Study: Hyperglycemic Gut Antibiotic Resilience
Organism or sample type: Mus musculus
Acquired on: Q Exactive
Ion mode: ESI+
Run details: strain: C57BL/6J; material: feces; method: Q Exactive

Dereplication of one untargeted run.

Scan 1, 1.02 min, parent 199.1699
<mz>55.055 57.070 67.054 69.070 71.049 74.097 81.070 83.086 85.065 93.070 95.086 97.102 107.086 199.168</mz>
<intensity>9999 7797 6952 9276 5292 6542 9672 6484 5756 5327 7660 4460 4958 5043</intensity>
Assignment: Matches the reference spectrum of 12-Hydroxy lauric acid. Formula C12H24O3, ion [M+H-H2O]+, structure O=C(O)CCCCCCCCCCCO. In shorthand, FA 12:0;O. Alternative with the same formula: 3-hydroxylauric acid. (Organic acids and derivatives / Hydroxy acids and derivatives).
Peak assignments: m/z 55.055 C4H7+; m/z 57.070 C4H9+; m/z 67.054 C5H7+; m/z 69.070 C5H9+; m/z 71.049 C4H7O+; m/z 81.070 C6H9+; m/z 83.086 C6H11+; m/z 85.065 C5H9O+; m/z 93.070 C7H9+; m/z 95.086 C7H11+; m/z 97.102 C7H13+; m/z 107.086 C8H11+ (C4H12O2 lost); m/z 199.168 precursor

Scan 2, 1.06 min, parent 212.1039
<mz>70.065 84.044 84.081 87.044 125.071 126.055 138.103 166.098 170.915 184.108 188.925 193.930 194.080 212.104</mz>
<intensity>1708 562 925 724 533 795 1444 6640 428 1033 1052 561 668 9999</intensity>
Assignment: Ion formula C9H14N3O3+; adduct and structure open. Confidence 0.99.
Peak assignments: m/z 70.065 C4H8N+; m/z 84.044 C4H6NO+; m/z 84.081 C5H10N+; m/z 87.044 C4H7O2+; m/z 125.071 C6H9N2O+ (C3H5NO2 lost); m/z 126.055 C6H8NO2+ (C3H6N2O lost); m/z 138.103 C7H12N3+ (C2H2O3 lost); m/z 166.098 C8H12N3O+ (CH2O2 lost); m/z 184.108 C8H14N3O2+ (CO lost); m/z 212.104 precursor

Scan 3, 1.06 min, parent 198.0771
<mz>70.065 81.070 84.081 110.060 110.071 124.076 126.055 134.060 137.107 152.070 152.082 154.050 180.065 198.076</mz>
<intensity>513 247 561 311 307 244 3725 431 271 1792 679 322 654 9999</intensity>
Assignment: Ion formula C9H12NO4+; adduct and structure open. Confidence 0.99.
Peak assignments: m/z 70.065 C4H8N+; m/z 81.070 C6H9+; m/z 84.081 C5H10N+; m/z 110.060 C6H8NO+ (C3H4O3 lost); m/z 124.076 C7H10NO+ (C2H2O3 lost); m/z 126.055 C6H8NO2+ (C3H4O2 lost); m/z 134.060 C8H8NO+ (CH2O2 + H2O lost); m/z 152.070 C8H10NO2+ (CH2O2 lost); m/z 154.050 C7H8NO3+ (C2H4O lost); m/z 198.076 precursor

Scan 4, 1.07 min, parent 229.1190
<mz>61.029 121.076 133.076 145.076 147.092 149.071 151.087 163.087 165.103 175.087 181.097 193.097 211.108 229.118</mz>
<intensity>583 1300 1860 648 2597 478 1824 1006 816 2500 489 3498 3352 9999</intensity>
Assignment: Likely formula C10H16N2O4 ([M+H]+, ion C10H17N2O4+). Likely class: Diazines. Confidence 0.96.
Chance of each structure for C10H16N2O4 [M+H]+: 1-(5,6-dimethylpyrazin-2-yl)butane-1,2,3,4-tetrol, Cc1ncc(C(O)C(O)C(O)CO)nc1C (7%); OCC(O)Cc1cnc(CC(O)CO)cn1 (in silico) (3%); none of these (90%)
Peak assignments: m/z 61.029 C2H5O2+; m/z 121.076 C7H9N2+; m/z 133.076 C8H9N2+ (C2H8O4 lost); m/z 145.076 C9H9N2+ (CH8O4 lost); m/z 147.092 C9H11N2+ (CH6O4 lost); m/z 149.071 C8H9N2O+ (C2H8O3 lost); m/z 151.087 C8H11N2O+ (C2H6O3 lost); m/z 163.087 C9H11N2O+ (CH6O3 lost); m/z 165.103 C9H13N2O+ (CH2O2 + H2O lost); m/z 175.087 C10H11N2O+ (3 H2O lost); m/z 181.097 C9H13N2O2+ (CH4O2 lost); m/z 193.097 C10H13N2O2+ (2 H2O lost); m/z 211.108 C10H15N2O3+ (H2O lost); m/z 229.118 precursor

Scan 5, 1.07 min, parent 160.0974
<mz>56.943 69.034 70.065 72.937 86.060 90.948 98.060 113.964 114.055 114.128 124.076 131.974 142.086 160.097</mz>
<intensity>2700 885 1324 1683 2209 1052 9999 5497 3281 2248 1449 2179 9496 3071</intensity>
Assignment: Likely formula C7H13NO3 ([M+H]+, ion C7H14NO3+). Confidence 0.93.
Chance of each structure for C7H13NO3 [M+H]+: 1-(2,3-dihydroxypropyl)pyrrolidin-2-one, O=C1CCCN1CC(O)CO (in silico) (12%); none of these (88%)
Peak assignments: m/z 69.034 C4H5O+ (C3H9NO2 lost); m/z 70.065 C4H8N+ (C3H6O3 lost); m/z 86.060 C4H8NO+ (C3H6O2 lost); m/z 98.060 C5H8NO+ (C2H6O2 lost); m/z 114.055 C5H8NO2+ (C2H6O lost); m/z 124.076 C7H10NO+ (2 H2O lost); m/z 142.086 C7H12NO2+ (H2O lost); m/z 160.097 precursor

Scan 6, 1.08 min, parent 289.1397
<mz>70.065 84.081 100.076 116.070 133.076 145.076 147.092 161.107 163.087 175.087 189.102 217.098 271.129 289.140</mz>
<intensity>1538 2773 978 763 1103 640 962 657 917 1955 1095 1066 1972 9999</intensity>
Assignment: Likely formula C12H20N2O6 ([M+H]+, ion C12H21N2O6+). Likely class: Diazines. Confidence 0.96.
Peak assignments: m/z 70.065 C4H8N+; m/z 84.081 C5H10N+; m/z 100.076 C5H10NO+; m/z 116.070 C5H10NO2+; m/z 133.076 C8H9N2+; m/z 145.076 C9H9N2+; m/z 147.092 C9H11N2+; m/z 161.107 C10H13N2+; m/z 163.087 C9H11N2O+; m/z 175.087 C10H11N2O+; m/z 189.102 C11H13N2O+; m/z 217.098 C12H13N2O2+ (H8O4 lost); m/z 271.129 C12H19N2O5+ (H2O lost); m/z 289.140 precursor

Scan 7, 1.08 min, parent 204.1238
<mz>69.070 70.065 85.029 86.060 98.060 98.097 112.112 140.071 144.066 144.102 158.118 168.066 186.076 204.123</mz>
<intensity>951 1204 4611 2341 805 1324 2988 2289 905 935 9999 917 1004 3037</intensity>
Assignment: Ion formula C9H18NO4+; adduct and structure open. Likely class: Carboxylic acids and derivatives. Confidence 1.00.
Peak assignments: m/z 69.070 C5H9+; m/z 70.065 C4H8N+; m/z 85.029 C4H5O2+; m/z 86.060 C4H8NO+; m/z 98.060 C5H8NO+; m/z 98.097 C6H12N+; m/z 112.112 C7H14N+ (C2H4O4 lost); m/z 140.071 C7H10NO2+ (C2H8O2 lost); m/z 144.066 C6H10NO3+ (C3H8O lost); m/z 144.102 C7H14NO2+ (C2H4O2 lost); m/z 158.118 C8H16NO2+ (CH2O2 lost); m/z 204.123 precursor

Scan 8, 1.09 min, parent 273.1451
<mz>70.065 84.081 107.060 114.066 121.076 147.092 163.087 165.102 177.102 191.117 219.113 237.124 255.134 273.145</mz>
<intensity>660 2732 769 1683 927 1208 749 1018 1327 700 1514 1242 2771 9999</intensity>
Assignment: Likely formula C12H20N2O5 ([M+H]+, ion C12H21N2O5+). Likely class: Diazines. Confidence 0.99.
Chance of each structure for C12H20N2O5 [M+H]+: 4-[5-(3,4-dihydroxybutyl)pyrazin-2-yl]butane-1,2,3-triol, OCC(O)CCc1cnc(CC(O)C(O)CO)cn1 (26%); none of these (74%)
Peak assignments: m/z 70.065 C4H8N+; m/z 84.081 C5H10N+; m/z 107.060 C6H7N2+; m/z 121.076 C7H9N2+; m/z 147.092 C9H11N2+; m/z 163.087 C9H11N2O+; m/z 165.102 C9H13N2O+; m/z 177.102 C10H13N2O+ (C2H8O4 lost); m/z 191.117 C11H15N2O+ (CH6O4 lost); m/z 219.113 C12H15N2O2+ (3 H2O lost); m/z 237.124 C12H17N2O3+ (2 H2O lost); m/z 255.134 C12H19N2O4+ (H2O lost); m/z 273.145 precursor
